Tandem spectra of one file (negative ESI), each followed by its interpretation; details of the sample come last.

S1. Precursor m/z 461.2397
59.0139; 999 = C2H3O2- / 71.0138; 127 = C3H3O2- / 101.0244; 92 = C4H5O3- / 461.2397; 71 = C22H37O10- (precursor) / 207.1026; 58 = C12H15O3- /
375.2391; 57 = C19H35O7- (C3H2O3 lost) / 89.0245; 56 = C3H5O3- / 113.0247; 52 = C5H5O3- / 281.1767; 51 = C16H25O4- / 85.0296; 50 = C4H5O2- /
171.1025; 42 = C9H15O3- / 73.0297; 40 = C3H5O2- / 99.0091; 27 / 98.9461; 24 / 99.0455; 23 /
151.0755; 23
Which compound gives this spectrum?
Ion formula C22H37O10-; adduct and structure open. Confidence 0.97. Collision energy 27.5.

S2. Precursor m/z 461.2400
59.0138; 999 = C2H3O2- / 101.0245; 629 = C4H5O3- / 71.0139; 599 = C3H3O2- / 89.0245; 539 = C3H5O3- / 163.0614; 493 = C6H11O5- /
205.0719; 384 = C8H13O6- / 73.0295; 301 = C3H5O2- / 103.0403; 232 = C4H7O3- / 119.0352; 226 = C4H7O4- / 85.0296; 203 = C4H5O2- /
143.0352; 191 = C6H7O4- / 131.0351; 145 = C5H7O4- / 87.0088; 115 = C3H3O3- / 113.0246; 113 = C5H5O3- / 167.1079; 82 /
72.9931; 74 = C2HO3- / 145.0509; 74 = C6H9O4- / 83.0139; 66 = C4H3O2- / 125.0246; 64 = C6H5O3- / 58.0060; 48 /
115.0403; 46 = C5H7O3- / 87.0452; 43 = C4H7O2-
What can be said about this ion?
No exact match. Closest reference: Geranyl 6-O-alpha-L-arabinofuranosyl-beta-D-glucopyranoside, CC(C)=CCCC(C)=CCOC1OC(COC2OC(CO)C(O)C2O)C(O)C(O)C1O ([M-H]- 447.2236), shifted by +14.0157 (+CH2). Likely C22H38O10, observed as [M-H]-. Reads as one more CH2 (methylated form or homolog). The link is tentative. Collision energy 27.5.

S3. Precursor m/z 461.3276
151.0402; 999 = C8H7O3- / 417.3374; 763 = C27H45O3- (CO2 lost) / 107.0504; 680 = C7H7O- / 123.0453; 126 = C7H7O2- / 105.0714; 102 = C8H9- /
151.0761; 88 = C9H11O2- / 418.3414; 86 / 149.0606; 60 = C9H9O2- / 373.3462; 46 / 108.0537; 41 /
419.3522; 40 / 152.0430; 21 / 121.0291; 20
Identity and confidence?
C28H45O5-; most likely C28H46O5 as [M-H]-. No structure assigned. Confidence 0.97. Collision energy 27.5.

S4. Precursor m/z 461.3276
461.3293; 999 = C28H45O5- (precursor) / 399.3276; 245 = C27H43O2- (CH2O3 lost) / 417.3398; 83 / 443.3224; 58 / 400.3317; 36 /
59.0138; 31 = C2H3O2- / 383.2983; 30 / 57.0345; 12 = C3H5O- / 399.3778; 12 / 418.3416; 11 /
444.3202; 11 / 96.9601; 10 / 397.3150; 9 / 207.1039; 8
Which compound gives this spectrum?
C28H45O5-; most likely C28H46O5 as [M-H]-. No structure assigned. Confidence 0.99. Collision energy 27.5.

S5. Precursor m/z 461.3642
461.3658; 999 = C29H49O4- (precursor) / 443.3529; 828 = C29H47O3- (H2O lost) / 136.0531; 596 = C8H8O2-• / 179.0718; 581 = C10H11O3- / 150.0688; 542 = C9H10O2-• /
151.0767; 253 = C9H11O2- / 161.0607; 250 = C10H9O2- / 444.3564; 138 / 428.3319; 135 / 164.0484; 131 = C9H8O3-• /
202.1007; 126 = C13H14O2-• / 133.0659; 114 = C9H9O- / 162.0695; 70 / 177.0565; 69 = C10H9O3- / 121.0658; 66 = C8H9O- /
59.0138; 64 = C2H3O2- / 165.0563; 63 = C9H9O3- / 177.0924; 62 = C11H13O2- / 163.0759; 57 = C10H11O2- / 149.0613; 53 = C9H9O2- /
123.0460; 52 = C7H7O2- / 105.0708; 49 = C8H9-
What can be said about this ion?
C29H49O4-; most likely C29H50O4 as [M-H]-. No structure assigned. Likely class: Prenol lipids. Confidence 0.99. Collision energy 27.5.

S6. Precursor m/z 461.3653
443.3535; 999 = C29H47O3- (H2O lost) / 461.3633; 928 = C29H49O4- (precursor) / 136.0531; 659 = C8H8O2-• / 150.0688; 637 = C9H10O2-• / 179.0715; 539 = C10H11O3- /
163.0767; 324 = C10H11O2- / 163.1131; 296 = C11H15O- / 161.0609; 294 = C10H9O2- / 164.1163; 289 / 151.0768; 227 = C9H11O2- /
428.3302; 196 = C28H44O3-• / 107.0503; 142 = C7H7O- / 164.0480; 137 = C9H8O3-• / 133.0660; 129 = C9H9O- / 202.1001; 102 = C13H14O2-• /
165.0559; 100 = C9H9O3- / 444.3568; 98 / 121.0662; 96 = C8H9O- / 165.1193; 91 / 284.1739; 75 /
123.0453; 71 = C7H7O2- / 285.1762; 66
What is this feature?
C29H49O4-; most likely C29H50O4 as [M-H]-. No structure assigned. Likely class: Prenol lipids. Confidence 0.97. Collision energy 27.5.

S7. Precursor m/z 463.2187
71.0139; 999 = C3H3O2- / 463.2186; 975 = C21H35O11- (precursor) / 59.0139; 673 = C2H3O2- / 101.0245; 617 = C4H5O3- / 89.0245; 519 = C3H5O3- /
161.0457; 399 = C6H9O5- / 331.1764; 375 = C16H27O7- / 85.0296; 338 = C4H5O2- / 113.0246; 311 = C5H5O3- / 131.0352; 309 = C5H7O4- /
73.0295; 260 = C3H5O2- / 149.0457; 159 = C5H9O5- / 83.0139; 125 = C4H3O2- / 99.0088; 97 = C4H3O3- / 125.0246; 72 = C6H5O3- /
55.0188; 56 = C3H3O- / 57.0345; 55 = C3H5O- / 143.0351; 55 = C6H7O4- / 159.0302; 52 = C6H7O5- / 95.0140; 50 = C5H3O2- /
233.0669; 49 = C9H13O7- / 97.0296; 48 = C5H5O2-
Identity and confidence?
Ion formula C21H35O11-; adduct and structure open. Likely class: Prenol lipids. Confidence 1.00. Collision energy 27.5.

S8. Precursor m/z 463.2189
463.2187; 999 = C21H35O11- (precursor) / 71.0139; 480 = C3H3O2- / 101.0245; 354 = C4H5O3- / 331.1764; 320 = C16H27O7- / 161.0457; 257 = C6H9O5- /
59.0139; 212 = C2H3O2- / 85.0296; 211 = C4H5O2- / 73.0295; 195 = C3H5O2- / 209.1185; 175 = C12H17O3- / 113.0246; 174 = C5H5O3- /
99.0089; 117 = C4H3O3- / 89.0245; 115 = C3H5O3- / 83.0140; 71 = C4H3O2- / 125.0245; 43 = C6H5O3- / 95.0140; 42 = C5H3O2- /
159.0304; 40 = C6H7O5- / 233.0664; 33 = C9H13O7- / 55.0188; 30 = C3H3O- / 87.0089; 28 = C3H3O3- / 115.0400; 28 = C5H7O3- /
143.0350; 27 = C6H7O4- / 57.0345; 25 = C3H5O-
Which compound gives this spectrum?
C21H35O11-; most likely C21H36O11 as [M-H]-. No structure assigned. Likely class: Prenol lipids. Confidence 0.96. Collision energy 27.5.

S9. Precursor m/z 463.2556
463.2552; 999 = C22H39O10- (precursor) / 59.0138; 532 = C2H3O2- / 71.0139; 372 = C3H3O2- / 101.0245; 280 = C4H5O3- / 301.2023; 267 = C16H29O5- /
89.0245; 246 = C3H5O3- / 85.0296; 141 = C4H5O2- / 113.0246; 135 = C5H5O3- / 301.0714; 108 / 73.0295; 95 = C3H5O2- /
119.0351; 76 = C4H7O4- / 382.2173; 73 / 131.0352; 67 = C5H7O4- / 445.2441; 66 = C22H37O9- (H2O lost) / 191.0562; 58 = C7H11O6- /
83.0139; 53 = C4H3O2- / 151.0039; 51 / 57.0346; 44 = C3H5O- / 71.0502; 40 = C4H7O- / 161.0456; 33 = C6H9O5- /
115.0768; 32 = C6H11O2- / 173.0453; 32 = C7H9O5-
Annotation?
C22H39O10-; most likely C22H40O10 as [M-H]-. No structure assigned. Confidence 0.74. Collision energy 27.5.

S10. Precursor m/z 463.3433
419.3533; 999 = C27H47O3- (CO2 lost) / 420.3567; 109 / 463.3435; 107 = C28H47O5- (precursor) / 153.0562; 73 = C8H9O3- / 109.0659; 56 = C7H9O- /
107.0867; 45 = C8H11- / 151.0763; 37 / 94.0425; 24
What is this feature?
C28H47O5-; most likely C28H48O5 as [M-H]-. No structure assigned. Confidence 0.82. Collision energy 27.5.

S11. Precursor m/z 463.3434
419.3532; 999 = C27H47O3- (CO2 lost) / 463.3412; 112 = C28H47O5- (precursor) / 420.3568; 109 / 153.0560; 89 = C8H9O3- / 109.0659; 69 = C7H9O- /
107.0870; 48 = C8H11- / 151.0769; 48 = C9H11O2- / 94.0426; 30 / 123.0455; 20
What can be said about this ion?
C28H47O5-; most likely C28H48O5 as [M-H]-. No structure assigned. Confidence 0.82. Collision energy 27.5.

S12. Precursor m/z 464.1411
61.9884; 999 / 166.0510; 500 = C8H8NO3- / 148.0406; 304 = C8H6NO2- / 210.0409; 304 = C9H8NO5- / 59.0139; 101 = C2H3O2- /
104.0508; 101 = C7H6N- / 135.0452; 54 = C8H7O2- / 71.0139; 50 = C3H3O2- / 192.0307; 46 = C9H6NO4- / 89.0245; 43 = C3H5O3- /
167.1081; 31 / 109.0298; 29 / 78.9593; 28 / 405.2140; 27 / 120.0459; 26 /
191.0562; 26 / 122.0609; 23 / 167.0543; 23 / 101.0248; 22 / 108.0220; 20
Best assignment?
Formula only (level 4): ion C18H26NO13-; adduct uncertain. Collision energy 27.5.

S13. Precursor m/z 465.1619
59.0138; 999 = C2H3O2- / 405.1398; 619 / 71.0139; 527 = C3H3O2- / 259.0824; 409 = C11H15O7- / 101.0245; 400 = C4H5O3- /
285.1346; 316 = C14H21O6- / 96.9603; 289 / 89.0246; 287 = C3H5O3- / 96.9698; 263 / 61.9884; 232 /
135.0454; 218 = C8H7O2- / 161.0459; 210 = C6H9O5- / 85.0296; 203 = C4H5O2- / 405.2118; 193 / 73.0295; 187 = C3H5O2- /
113.0246; 166 = C5H5O3- / 241.1444; 157 = C13H21O4- / 78.9592; 146 / 191.0565; 125 = C7H11O6- / 119.0353; 115 = C4H7O4- /
167.1082; 89 = C10H15O2- / 83.0140; 85 = C4H3O2-
Annotation?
Ion formula C19H29O13-; adduct and structure open. Confidence 0.93. Collision energy 27.5.

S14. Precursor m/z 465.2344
59.0139; 999 = C2H3O2- / 167.1079; 393 = C10H15O2- / 89.0245; 367 = C3H5O3- / 149.0973; 206 = C10H13O- / 71.0139; 201 = C3H3O2- /
405.2132; 165 = C19H33O9- (C2H4O2 lost) / 119.0351; 157 = C4H7O4- / 179.0560; 124 = C6H11O6- / 101.0245; 122 = C4H5O3- / 113.0246; 87 = C5H5O3- /
225.1497; 80 = C13H21O3- / 85.0296; 53 = C4H5O2- / 57.0345; 52 = C3H5O- / 161.0457; 47 = C6H9O5- / 143.0352; 40 = C6H7O4- /
96.9604; 20
What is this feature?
Ion formula C21H37O11-; adduct and structure open. Confidence 1.00. Collision energy 27.5.

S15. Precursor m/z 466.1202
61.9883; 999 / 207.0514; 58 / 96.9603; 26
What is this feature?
No annotation. Collision energy 27.5.

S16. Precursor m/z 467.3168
467.3173; 999 = C30H43O4- (precursor) / 439.3214; 365 = C29H43O3- (CO lost) / 423.2896; 88 / 440.3260; 46 / 421.3122; 29 = C29H41O2- (CH2O2 lost) /
97.0295; 26 = C5H5O2- / 69.0347; 21 = C4H5O- / 395.2977; 20 / 409.3111; 19 = C28H41O2- (C2H2O2 lost) / 59.0137; 17 = C2H3O2- /
78.9591; 17 / 393.2801; 17 = C27H37O2- (C3H6O2 lost) / 152.9953; 15 / 449.3049; 15 / 155.0009; 13 /
405.2763; 13 / 266.0360; 11 / 85.9027; 10 / 176.8022; 10
Annotation?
Ion formula C30H43O4-; adduct and structure open. Confidence 0.99. Collision energy 27.5.

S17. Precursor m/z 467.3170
467.3168; 999 = C30H43O4- (precursor) / 421.3115; 699 = C29H41O2- (CH2O2 lost) / 422.3143; 98 / 391.2647; 61 = C27H35O2- (C3H8O2 lost) / 407.2954; 36 = C28H39O2- (C2H4O2 lost) /
423.3272; 32 = C29H43O2- (CO2 lost) / 405.2809; 25 / 287.2026; 22
What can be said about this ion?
Ion formula C30H43O4-; adduct and structure open. Likely class: Prenol lipids. Confidence 1.00. Collision energy 27.5.

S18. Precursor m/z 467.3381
99.0453; 999 = C5H7O2- / 71.0503; 198 = C4H7O- / 467.3321; 190 / 363.3267; 140 = C24H43O2- / 111.0817; 131 = C7H11O- /
57.0345; 112 = C3H5O- / 143.0352; 80 = C6H7O4- / 68.9983; 42 = C3HO2- / 85.0295; 38 / 87.0088; 34 /
59.0138; 33 / 201.0407; 32 / 157.0506; 28 / 423.3463; 28 / 95.0504; 23 /
341.3055; 23 / 389.3071; 23 / 100.0488; 22
Annotation?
C27H47O6-; most likely C27H48O6 as [M-H]-. No structure assigned. Confidence 0.85. Collision energy 27.5.

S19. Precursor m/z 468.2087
61.9884; 999 / 59.0139; 65 = C2H3O2- / 78.9591; 52 / 71.0141; 35 / 191.0565; 35 /
89.0247; 28 / 163.0771; 26 / 138.0200; 24
Which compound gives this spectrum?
The ion is best explained as C19H34NO12-. Collision energy 27.5.

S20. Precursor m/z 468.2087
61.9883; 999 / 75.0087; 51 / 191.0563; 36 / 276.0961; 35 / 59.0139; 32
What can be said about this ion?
Unknown. Collision energy 27.5.

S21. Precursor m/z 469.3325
469.3325; 999 = C30H45O4- (precursor) / 423.3272; 518 = C29H43O2- (CH2O2 lost) / 424.3303; 50 / 425.3428; 50 = C29H45O2- (CO2 lost) / 409.3123; 26 = C28H41O2- (C2H4O2 lost) /
407.2937; 24 / 289.2169; 19 / 393.2810; 17
What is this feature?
Ion formula C30H45O4-; adduct and structure open. Likely class: Prenol lipids. Confidence 1.00. Collision energy 27.5.

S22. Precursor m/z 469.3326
469.3324; 999 = C30H45O4- (precursor) / 437.3069; 52 = C29H41O3- (CH4O lost) / 423.3289; 40 = C29H43O2- (CH2O2 lost) / 393.3163; 26 = C28H41O- (C2H4O3 lost) / 391.3008; 17 = C28H39O- (C2H6O3 lost) /
97.0661; 16 = C6H9O- / 439.3205; 14 / 425.3054; 9 / 451.3226; 9 = C30H43O3- (H2O lost) / 424.3300; 6 /
71.0502; 5 = C4H7O- / 409.3119; 5 = C28H41O2- (C2H4O2 lost) / 438.3103; 5
Best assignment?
Ion formula C30H45O4-; adduct and structure open. Confidence 1.00. Collision energy 27.5.

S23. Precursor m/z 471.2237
231.1391; 999 = C15H19O2- / 59.0139; 971 = C2H3O2- / 193.0507; 838 = C10H9O4- / 71.0139; 467 = C3H3O2- / 161.0455; 410 = C6H9O5- /
134.0376; 408 = C8H6O2-• / 89.0245; 333 = C3H5O3- / 101.0245; 310 = C4H5O3- / 178.0272; 290 = C9H6O4-• / 96.9603; 272 /
111.0452; 254 = C6H7O2- / 149.0609; 243 = C9H9O2- / 216.1147; 230 / 113.0245; 213 = C5H5O3- / 85.0298; 177 = C4H5O2- /
191.0567; 170 = C7H11O6- / 87.0089; 164 = C3H3O3- / 83.0502; 147 = C5H7O- / 61.9884; 137 / 73.0295; 129 = C3H5O2- /
209.0816; 114 = C11H13O4- / 223.0618; 111 = C11H11O5-
Best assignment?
Tentative composition C23H35O10-. Confidence 0.82. Collision energy 27.5.

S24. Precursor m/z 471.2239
59.0138; 999 = C2H3O2- / 101.0247; 62 = C4H5O3- / 61.9884; 48 / 71.0137; 46 = C3H3O2- / 73.0295; 36 /
113.0248; 29 / 89.0247; 24 / 161.0464; 21
Identity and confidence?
Formula C23H36O10 ([M-H]-), rings plus double bonds: 6. No structure assigned. Collision energy 27.5.

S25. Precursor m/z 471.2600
59.0139; 999 = C2H3O2- / 471.2604; 982 = C24H39O9- (precursor) / 291.1970; 914 = C18H27O3- / 115.0403; 556 = C5H7O3- / 89.0245; 489 = C3H5O3- /
71.0139; 482 = C3H3O2- / 101.0246; 297 = C4H5O3- / 119.0350; 217 = C4H7O4- / 113.0246; 172 = C5H5O3- / 85.0295; 114 = C4H5O2- /
292.2002; 79 / 273.1870; 73 = C18H25O2- / 229.1959; 69 = C17H25- / 175.1489; 54 = C13H19- / 58.0060; 47 /
179.0560; 43 = C6H11O6- / 72.9932; 39 / 143.0354; 38 / 57.0345; 34 / 99.0091; 32 /
161.0454; 31 / 95.0139; 30
Best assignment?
C24H39O9-; most likely C24H40O9 as [M-H]-. No structure assigned. Confidence 0.95. Collision energy 27.5.
Ranked candidates for C24H40O9 [M-H]-: CCCCCC(C=CC1CCC(=O)C1CCCCC(=O)O)OC1OC(CO)C(O)C(O)C1O (in silico), p=0.09; CCC=CCC1C(=O)CC(OC2OC(CO)C(O)C(O)C2O)C1CCCCCCCC(=O)O (in silico), p=0.03; something else, p=0.88

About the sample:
Species named by the depositors: Ilex latifolia
MS platform: Q Exactive
Data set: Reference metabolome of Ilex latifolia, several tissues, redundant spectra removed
